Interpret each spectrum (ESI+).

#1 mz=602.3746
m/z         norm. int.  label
81.0701     1257        C6H9+
87.0442     1548        C4H7O2+
89.0598     9824        C4H9O2+
99.0442     10000       C5H7O2+
99.0805     2441        C6H11O+
133.0860    6797        C6H13O3+
143.1069    724         C8H15O2+
177.1123    1324        C8H17O4+
303.1806    834         C15H27O6+
347.2068    866
Interpretation: C27H56NO13+; most likely C27H52O13 as [M+NH4]+. No structure assigned. Confidence 1.00. Elutes at 6.8 min.

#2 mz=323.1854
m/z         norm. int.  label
151.0755    1923        C9H11O2+
175.1118    854         C12H15O+
189.1274    876         C13H17O+
207.1379    882         C13H19O2+
217.1227    790         C14H17O2+
235.1330    10000       C14H19O3+ (C4H8O2 lost)
287.1640    800         C18H23O3+ (2 H2O lost)
305.1380    685
305.1747    1466        C18H25O4+ (H2O lost)
323.1850    5835        precursor
Interpretation: The ion is C18H27O5+. Confidence 1.00. Elutes at 6.4 min.

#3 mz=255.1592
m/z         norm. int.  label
81.0337     10000       C5H5O+
85.1013     1968        C6H13+
95.0856     2289        C7H11+
113.0961    1997        C7H13O+
127.0391    9341        C6H7O3+
135.0805    1982        C9H11O+
191.1432    2754        C13H19O+ (CH2O2 + H2O lost)
195.1381    2664        C12H19O2+ (C2H4O2 lost)
219.1382    2710        C14H19O2+ (2 H2O lost)
237.1485    4216        C14H21O3+ (H2O lost)
Interpretation: The ion is C14H23O4+. Confidence 1.00. Elutes at 6.6 min.

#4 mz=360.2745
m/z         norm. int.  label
81.0701     325
85.0285     10000       C4H5O2+
144.1019    315
163.1482    660         C12H19+
181.1588    549         C12H21O+
283.1903    1562        C16H27O4+ (C3H11NO lost)
360.2740    6885        precursor
Interpretation: Level 3: CAR 12:0;O | C19H37NO5 | [M+H]+. The places of the oxygens and of any double bond are not determined. Elutes at 6.4 min.

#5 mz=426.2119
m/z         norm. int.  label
285.1488    2434        C18H21O3+
299.1645    2703        C19H23O3+
327.1593    3921        C20H23O4+ (CH9NO4 lost)
331.1543    2474        C19H23O5+ (C2H9NO3 lost)
345.1700    5576        C20H25O5+ (CH7NO3 lost)
363.1808    3655        C20H27O6+ (CH5NO2 lost)
373.1643    5918        C21H25O6+ (2 H2O + NH3 lost)
373.2029    2717
391.1754    10000       C21H27O7+ (H2O + NH3 lost)
409.1885    5200
Interpretation: C21H32NO8+; most likely C21H28O8 as [M+NH4]+. No structure assigned. Confidence 0.97. Elutes at 6.7 min.

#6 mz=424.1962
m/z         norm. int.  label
102.0551    3359
343.1539    5668        C20H23O5+ (CH7NO3 lost)
343.1911    4426
361.1648    4842        C20H25O6+ (CH5NO2 lost)
371.1481    4587        C21H23O6+ (2 H2O + NH3 lost)
371.1864    4807
389.1591    10000       C21H25O7+ (H2O + NH3 lost)
389.1980    4579
406.2620    4767
407.1698    6767        C21H27O8+ (NH3 lost)
Interpretation: The ion is C21H30NO8+. Confidence 1.00. Elutes at 6.5 min.

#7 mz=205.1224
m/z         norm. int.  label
105.0701    2979        C8H9+
109.0649    3752        C7H9O+ (C6H8O lost)
119.0858    3477        C9H11+ (C4H6O2 lost)
131.0857    3665        C10H11+ (C3H6O2 lost)
145.1013    5371        C11H13+ (C2H4O2 lost)
159.1171    10000       C12H15+ (CH2O2 lost)
163.1119    3269        C11H15O+ (C2H2O lost)
177.1274    3479        C12H17O+ (CO lost)
187.1118    3833        C13H15O+ (H2O lost)
205.1220    9893        precursor
Interpretation: The ion is C13H17O2+. Confidence 1.00. Elutes at 6.6 min.

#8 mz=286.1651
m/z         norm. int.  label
119.0856    881         C9H11+
159.1170    3906        C12H15+
161.1326    1641        C12H17+
177.1275    1722        C12H17O+
187.1118    995         C13H15O+ (CH9NO4 lost)
189.1275    2612        C13H17O+ (CH7NO4 lost)
205.1224    10000       C13H17O2+ (CH7NO3 lost)
207.1381    1711        C13H19O2+ (CH5NO3 lost)
251.1280    4700        C14H19O4+ (H2O + NH3 lost)
269.1385    2214        C14H21O5+ (NH3 lost)
Interpretation: C14H24NO5+; most likely C14H20O5 as [M+NH4]+. No structure assigned. Confidence 1.00. Elutes at 6.5 min.

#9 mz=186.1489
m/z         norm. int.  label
81.0701     10000       C6H9+
85.0649     3210        C5H9O+
91.0543     1202        C7H7+ (C3H13NO2 lost)
107.0856    701         C8H11+ (C2H9NO2 lost)
109.1012    1307        C8H13+ (C2H7NO2 lost)
123.1169    3345        C9H15+ (CH5NO2 lost)
133.1012    3176        C10H13+ (2 H2O + NH3 lost)
151.1119    2008        C10H15O+ (H2O + NH3 lost)
169.1224    1611        C10H17O2+ (NH3 lost)
186.1490    538         precursor
Interpretation: The ion is C10H20NO2+. Confidence 1.00. Elutes at 6.8 min.

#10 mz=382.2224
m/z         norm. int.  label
96.0808     3013
97.0648     2756        C6H9O+
115.0754    10000       C6H11O2+
301.1438    2947        C18H21O4+ (C2H11NO2 lost)
319.1544    3276        C18H23O5+ (C2H9NO lost)
329.1383    2256
329.1752    3301        C20H25O4+ (2 H2O + NH3 lost)
347.1485    5234
347.1862    9370        C20H27O5+ (H2O + NH3 lost)
365.1596    5146
Interpretation: The ion is C20H32NO6+. Confidence 1.00. Elutes at 6.6 min.

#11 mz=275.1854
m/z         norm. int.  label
81.0701     1232        C6H9+
85.1013     2079        C6H13+
95.0856     1334        C7H11+
111.0441    1104        C6H7O2+
113.0961    2166        C7H13O+
129.0546    1519        C6H9O3+
161.1326    1324        C12H17+
193.1588    7373        C13H21O+ (CH6O4 lost)
221.1538    10000       C14H21O2+ (3 H2O lost)
239.1642    4739        C14H23O3+ (2 H2O lost)
Interpretation: C14H27O5+; most likely C14H26O5 as [M+H]+. No structure assigned. Confidence 0.99. Elutes at 6.7 min.

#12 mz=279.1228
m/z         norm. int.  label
97.0649     2751        C6H9O+
141.0547    5659        C7H9O3+
149.0599    2734        C9H9O2+
159.1170    2673        C12H15+
193.0496    3423        C10H9O4+ (C5H10O lost)
215.1070    9624        C14H15O2+ (CH2O2 + H2O lost)
233.1174    7593        C14H17O3+ (CH2O2 lost)
243.1017    6841        C15H15O3+ (2 H2O lost)
261.1123    10000       C15H17O4+ (H2O lost)
279.1229    4229        precursor
Interpretation: The ion is C15H19O5+. Confidence 1.00. Elutes at 6.5 min.

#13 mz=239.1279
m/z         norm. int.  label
95.0856     5446        C7H11+
107.0856    6818        C8H11+
121.1012    6158        C9H13+
125.0961    7167        C8H13O+
137.0962    9046        C9H13O+
175.1119    6019        C12H15O+ (CH2O2 + H2O lost)
179.1067    6838        C11H15O2+ (C2H4O2 lost)
221.1174    10000       C13H17O3+ (H2O lost)
221.1531    6358
239.1278    8023        precursor
Interpretation: C13H19O4+; most likely C13H18O4 as [M+H]+. No structure assigned. Confidence 0.93. Elutes at 6.4 min.

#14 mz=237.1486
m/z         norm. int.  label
109.0649    382         C7H9O+
121.0648    490         C8H9O+
135.0805    445         C9H11O+
137.0598    469         C8H9O2+
159.1170    2460        C12H15+ (C2H6O3 lost)
163.0754    768         C10H11O2+ (C4H10O lost)
177.1274    790         C12H17O+ (C2H4O2 lost)
181.0859    1276        C10H13O3+ (C4H8 lost)
219.1380    974         C14H19O2+ (H2O lost)
237.1486    10000       precursor
Interpretation: C14H21O3+; most likely C14H20O3 as [M+H]+. No structure assigned. Confidence 0.90. Elutes at 6.7 min.

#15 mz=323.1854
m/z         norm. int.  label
151.0755    2198        C9H11O2+
189.1274    1107        C13H17O+
197.0809    1268        C10H13O4+
207.1380    1095        C13H19O2+
217.1226    1055        C14H17O2+
235.1330    10000       C14H19O3+ (C4H8O2 lost)
287.1634    1338        C18H23O3+ (2 H2O lost)
305.1376    1210
305.1741    2074        C18H25O4+ (H2O lost)
323.1847    7490        precursor
Interpretation: The ion is C18H27O5+. Confidence 1.00. Elutes at 6.8 min.

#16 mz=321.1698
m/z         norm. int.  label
145.1013    2632        C11H13+
161.0963    2607        C11H13O+
171.1172    2610        C13H15+
243.1379    3010        C16H19O2+ (C2H6O3 lost)
257.1540    4336        C17H21O2+ (CH2O2 + H2O lost)
261.1488    2554        C16H21O3+ (C2H4O2 lost)
275.1646    3586        C17H23O3+ (CH2O2 lost)
285.1490    3992        C18H21O3+ (2 H2O lost)
303.1595    6895        C18H23O4+ (H2O lost)
321.1698    10000       precursor
Interpretation: The ion is C18H25O5+. Confidence 1.00. Elutes at 6.7 min.

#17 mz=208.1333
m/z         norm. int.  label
84.9598     250
100.0757    1010        C5H10NO+
135.0441    8315        C8H7O2+ (C4H11N lost)
208.1332    10000       precursor
Interpretation: The ion is C12H18NO2+. Class: Benzene and substituted derivatives. Confidence 1.00. Elutes at 6.7 min.

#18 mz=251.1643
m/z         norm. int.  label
85.0649     2072        C5H9O+
93.0700     3428        C7H9+
111.0805    2690        C7H11O+
123.0805    2231        C8H11O+
133.1012    3889        C10H13+
151.1118    2664        C10H15O+
169.1224    6816        C10H17O2+ (C5H6O lost)
175.1119    1914        C12H15O+ (C3H8O2 lost)
233.1537    3538        C15H21O2+ (H2O lost)
251.1642    10000       precursor
Interpretation: The ion is C15H23O3+. Confidence 1.00. Elutes at 6.5 min.

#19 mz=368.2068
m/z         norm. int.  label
269.1538    2610        C18H21O2+ (CH9NO4 lost)
287.1283    2406        C17H19O4+ (C2H11NO2 lost)
287.1645    4875        C18H23O3+ (CH7NO3 lost)
305.1386    3655        C17H21O5+ (C2H9NO lost)
305.1751    3447        C18H25O4+ (CH5NO2 lost)
315.1594    5972        C19H23O4+ (2 H2O + NH3 lost)
333.1330    5322
333.1704    10000       C19H25O5+ (H2O + NH3 lost)
351.1436    6226
351.1815    6597        C19H27O6+ (NH3 lost)
Interpretation: C19H30NO6+; most likely C19H26O6 as [M+NH4]+. No structure assigned. Confidence 0.99. Elutes at 6.3 min.

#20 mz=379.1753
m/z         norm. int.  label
109.0649    2657        C7H9O+
145.1014    2617        C11H13+
269.1539    4470        C18H21O2+
297.1487    3946        C19H21O3+ (CH6O4 lost)
315.1595    4841        C19H23O4+ (CH2O2 + H2O lost)
333.1698    3196        C19H25O5+ (CH2O2 lost)
343.1541    4147        C20H23O5+ (2 H2O lost)
361.1644    7437        C20H25O6+ (H2O lost)
362.1667    2474
379.1743    10000       precursor
Interpretation: The ion is C20H27O7+. Confidence 1.00. Elutes at 6.5 min.

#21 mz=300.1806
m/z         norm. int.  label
95.0856     3486        C7H11+
121.1013    3480        C9H13+
137.0962    4353        C9H13O+
139.0754    10000       C8H11O2+
145.1013    4256        C11H13+
155.1067    4108        C9H15O2+
163.1119    6337        C11H15O+
165.0911    3064        C10H13O2+
205.1224    3300        C13H17O2+ (C2H9NO3 lost)
223.1330    6596        C13H19O3+ (C2H7NO2 lost)
Interpretation: C15H26NO5+; most likely C15H22O5 as [M+NH4]+. No structure assigned. Confidence 0.99. Elutes at 6.6 min.

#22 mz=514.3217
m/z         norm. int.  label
85.0649     469         C5H9O+
87.0442     10000       C4H7O2+
89.0598     1562        C4H9O2+
99.0442     2092        C5H7O2+
117.0548    513         C5H9O3+
129.0911    620         C7H13O2+
131.0704    349
133.0860    1147        C6H13O3+
215.1278    1118        C11H19O4+
514.3290    413
Interpretation: C23H48NO11+; most likely C23H44O11 as [M+NH4]+. No structure assigned. Confidence 0.94. Elutes at 6.7 min.

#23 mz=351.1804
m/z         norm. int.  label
107.0856    5986        C8H11+
119.0856    5308        C9H11+
133.1012    5161        C10H13+
153.0912    5122        C9H13O2+
163.1117    5518        C11H15O+
269.1539    5454        C18H21O2+ (CH6O4 lost)
287.1645    7480        C18H23O3+ (CH2O2 + H2O lost)
315.1594    7617        C19H23O4+ (2 H2O lost)
333.1702    10000       C19H25O5+ (H2O lost)
351.1806    8574        precursor
Interpretation: C19H27O6+; most likely C19H26O6 as [M+H]+. No structure assigned. Confidence 0.91. Elutes at 6.4 min.

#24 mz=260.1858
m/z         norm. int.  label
86.0966     10000       C5H12N+
144.1020    521         C7H14NO2+
146.1176    3975        C7H16NO2+
182.1541    1628        C11H20NO+ (C2H6O3 lost)
200.1645    4451        C11H22NO2+ (C2H4O2 lost)
228.1596    390
242.1743    463         C13H24NO3+ (H2O lost)
260.1838    441         precursor
Interpretation: The ion is C13H26NO4+. Class: Carboxylic acids and derivatives. Confidence 1.00. Elutes at 6.8 min.

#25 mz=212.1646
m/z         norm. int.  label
81.0701     3042        C6H9+
83.0857     3765        C6H11+
93.0699     3110        C7H9+
107.0856    2639        C8H11+
121.1012    1921        C9H13+ (C3H9NO2 lost)
149.1326    6963        C11H17+ (CH5NO2 lost)
166.1591    9951        C11H20N+ (CH2O2 lost)
167.1431    2108        C11H19O+ (CH3NO lost)
194.1539    1896        C12H20NO+ (H2O lost)
212.1643    10000       precursor
Interpretation: The ion is C12H22NO2+. Confidence 1.00. Elutes at 6.7 min.

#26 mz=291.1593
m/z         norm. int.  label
107.0856    2739        C8H11+
122.0602    3623
138.0915    4683
145.1013    3604        C11H13+
157.1012    2805        C12H13+
227.1432    2981        C16H19O+ (CH2O2 + H2O lost)
245.1536    7959        C16H21O2+ (CH2O2 lost)
255.1380    3276        C17H19O2+ (2 H2O lost)
273.1490    10000       C17H21O3+ (H2O lost)
291.1598    5371        precursor
Interpretation: The ion is C17H23O4+. Possibly formed in the source. Confidence 1.00. Elutes at 6.6 min.

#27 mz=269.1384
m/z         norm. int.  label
165.0911    5044        C10H13O2+
167.0704    3867        C9H11O3+
191.1067    1569        C12H15O2+ (C2H6O3 lost)
205.1223    2184        C13H17O2+ (CH2O2 + H2O lost)
223.1326    3232        C13H19O3+ (CH2O2 lost)
233.1174    3208        C14H17O3+ (2 H2O lost)
233.1532    1533
251.1275    6631        C14H19O4+ (H2O lost)
251.1638    2046
269.1380    10000       precursor
Interpretation: The ion is C14H21O5+. Confidence 1.00. Elutes at 6.7 min.

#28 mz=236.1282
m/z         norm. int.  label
102.0914    1477        C5H12NO+
107.0492    3604        C7H7O+
152.0707    10000       C8H10NO2+ (C5H8O lost)
Interpretation: C13H18NO3+; most likely C13H17NO3 as [M+H]+. No structure assigned. Confidence 0.92. Elutes at 6.4 min.
Ranked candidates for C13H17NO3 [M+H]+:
- N-[2-(4-Hydroxyphenyl)-2-oxoethyl]-3-methylbutanamide, CC(C)CC(=O)NCC(=O)c1ccc(O)cc1, p=15%
- N-(oxolan-2-ylmethyl)-2-phenoxyacetamide, O=C(COc1ccccc1)NCC1CCCO1, p=4%
- other, p=81%

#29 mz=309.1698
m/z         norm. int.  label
101.0598    6890        C5H9O2+
145.1013    8750        C11H13+
159.1170    5776        C12H15+
185.1326    5547        C14H17+
227.1432    6079        C16H19O+ (CH6O4 lost)
245.1546    8364        C16H21O2+ (CH2O2 + H2O lost)
255.1382    5352        C17H19O2+ (3 H2O lost)
273.1497    9902        C17H21O3+ (2 H2O lost)
291.1604    8955        C17H23O4+ (H2O lost)
309.1706    10000       precursor
Interpretation: C17H25O5+; most likely C17H24O5 as [M+H]+. No structure assigned. Confidence 0.89. Elutes at 6.5 min.

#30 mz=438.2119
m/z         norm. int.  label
311.1649    2834        C20H23O3+
339.1596    3384        C21H23O4+ (CH9NO4 lost)
343.1549    1909        C20H23O5+ (C2H9NO3 lost)
357.1702    6230        C21H25O5+ (CH7NO3 lost)
367.1542    1875        C22H23O5+ (H9NO3 lost)
375.1814    3406        C21H27O6+ (CH5NO2 lost)
385.1648    5386        C22H25O6+ (2 H2O + NH3 lost)
403.1751    10000       C22H27O7+ (H2O + NH3 lost)
406.9440    2065
421.1907    6099
Interpretation: C22H32NO8+; most likely C22H28O8 as [M+NH4]+. No structure assigned. Confidence 0.95. Elutes at 6.3 min.

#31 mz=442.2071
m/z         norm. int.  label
175.1120    4329        C12H15O+
203.1066    7646        C13H15O2+
221.1170    6611        C13H17O3+
343.1540    4255        C20H23O5+ (CH9NO4 lost)
361.1647    5674        C20H25O6+ (CH7NO3 lost)
379.1766    4067        C20H27O7+ (CH5NO2 lost)
389.1589    6377        C21H25O7+ (2 H2O + NH3 lost)
389.1975    4172
407.1699    10000       C21H27O8+ (H2O + NH3 lost)
425.1789    4216
Interpretation: C21H32NO9+; most likely C21H28O9 as [M+NH4]+. No structure assigned. Confidence 0.98. Elutes at 6.5 min.

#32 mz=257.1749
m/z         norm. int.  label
81.0701     1147        C6H9+
85.1013     1643        C6H13+
95.0856     1272        C7H11+
97.0649     2279        C6H9O+
113.0598    1656        C6H9O2+
113.0961    1553        C7H13O+
161.1326    1215        C12H17+ (C2H8O4 lost)
193.1588    10000       C13H21O+ (CH2O2 + H2O lost)
221.1538    7324        C14H21O2+ (2 H2O lost)
239.1642    3008        C14H23O3+ (H2O lost)
Interpretation: The ion is C14H25O4+. Confidence 1.00. Elutes at 6.7 min.

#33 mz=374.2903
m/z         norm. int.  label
85.0286     10000       C4H5O2+
97.1012     452         C7H13+
121.1012    414         C9H13+
177.1639    876         C13H21+
195.1744    959         C13H23O+
208.1697    605
226.1804    1108        C13H24NO2+
297.2062    1775        C17H29O4+ (C3H11NO lost)
311.1857    424
374.2922    7422        precursor
Interpretation: acylcarnitine; CAR 13:0;O; C20H39NO5; [M+H]+. Elutes at 6.8 min.

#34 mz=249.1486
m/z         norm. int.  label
119.0856    2283        C9H11+
145.1012    2050        C11H13+
147.0805    2465        C10H11O+
175.0753    2642        C11H11O2+ (C4H10O lost)
189.1273    2294        C13H17O+ (C2H4O2 lost)
193.0861    5679        C11H13O3+ (C4H8 lost)
203.1064    2634        C13H15O2+ (C2H6O lost)
213.1275    5811        C15H17O+ (2 H2O lost)
231.1380    4792        C15H19O2+ (H2O lost)
249.1479    10000       precursor
Interpretation: C15H21O3+; most likely C15H20O3 as [M+H]+. No structure assigned. Confidence 0.88. Elutes at 6.7 min.

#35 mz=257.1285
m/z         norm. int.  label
184.1121    919         C13H14N+ (C2H3NO2 lost)
200.0940    1373        C12H12N2O+•
201.1387    997         C13H17N2+ (C2O2 lost)
212.1072    2152        C14H14NO+ (CH3NO lost)
228.0890    4417        C13H12N2O2+•
229.0968    4026        C13H13N2O2+ (C2H4 lost)
229.1331    6826        C14H17N2O+ (CO lost)
241.0972    1007        C14H13N2O2+ (CH4 lost)
242.1050    6323        C14H14N2O2+•
257.1287    10000       precursor
Interpretation: The ion is C15H17N2O2+. Confidence 1.00. Elutes at 6.4 min.

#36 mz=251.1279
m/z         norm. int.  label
93.0699     3956        C7H9+
119.0856    2870        C9H11+
123.0805    2628        C8H11O+
133.1013    3837        C10H13+
159.1169    5253        C12H15+ (C2H4O4 lost)
169.1224    5016        C10H17O2+ (C4H2O2 lost)
205.1224    10000       C13H17O2+ (CH2O2 lost)
233.1175    3668        C14H17O3+ (H2O lost)
233.1538    4606
251.1279    4164        precursor
Interpretation: The ion is C14H19O4+. Confidence 1.00. Elutes at 6.6 min.

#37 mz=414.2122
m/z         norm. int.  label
287.1643    2605        C18H23O3+
315.1594    4944        C19H23O4+ (CH9NO4 lost)
319.1544    3035        C18H23O5+ (C2H9NO3 lost)
333.1699    6440        C19H25O5+ (CH7NO3 lost)
343.1541    2908        C20H23O5+ (H9NO3 lost)
351.1810    3274        C19H27O6+ (CH5NO2 lost)
361.1647    7759        C20H25O6+ (2 H2O + NH3 lost)
379.1368    2886
379.1753    10000       C20H27O7+ (H2O + NH3 lost)
397.1909    3738
Interpretation: C20H32NO8+; most likely C20H28O8 as [M+NH4]+. No structure assigned. Confidence 0.92. Elutes at 6.5 min.

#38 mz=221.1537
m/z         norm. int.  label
119.0856    1495        C9H11+
133.1013    1201        C10H13+ (C4H8O2 lost)
137.0961    1302        C9H13O+ (C5H8O lost)
161.0962    4199        C11H13O+ (C3H8O lost)
161.1325    1610        C12H17+ (C2H4O2 lost)
165.0548    1666
193.1588    10000       C13H21O+ (CO lost)
203.1064    2441
203.1430    1197        C14H19O+ (H2O lost)
221.1537    4045        precursor
Interpretation: The ion is C14H21O2+. Confidence 1.00. May be an in-source fragment of scan 32. Elutes at 6.7 min.

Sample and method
Source given for the study: environmental samples
Acquired on: Q Exactive
Study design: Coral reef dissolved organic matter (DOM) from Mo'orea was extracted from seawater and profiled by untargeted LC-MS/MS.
Setting: coral reef, Mo'orea
Material: seawater DOM (PPL extract)
Method: Q Exactive LC-MS/MS, PPL extract
Project: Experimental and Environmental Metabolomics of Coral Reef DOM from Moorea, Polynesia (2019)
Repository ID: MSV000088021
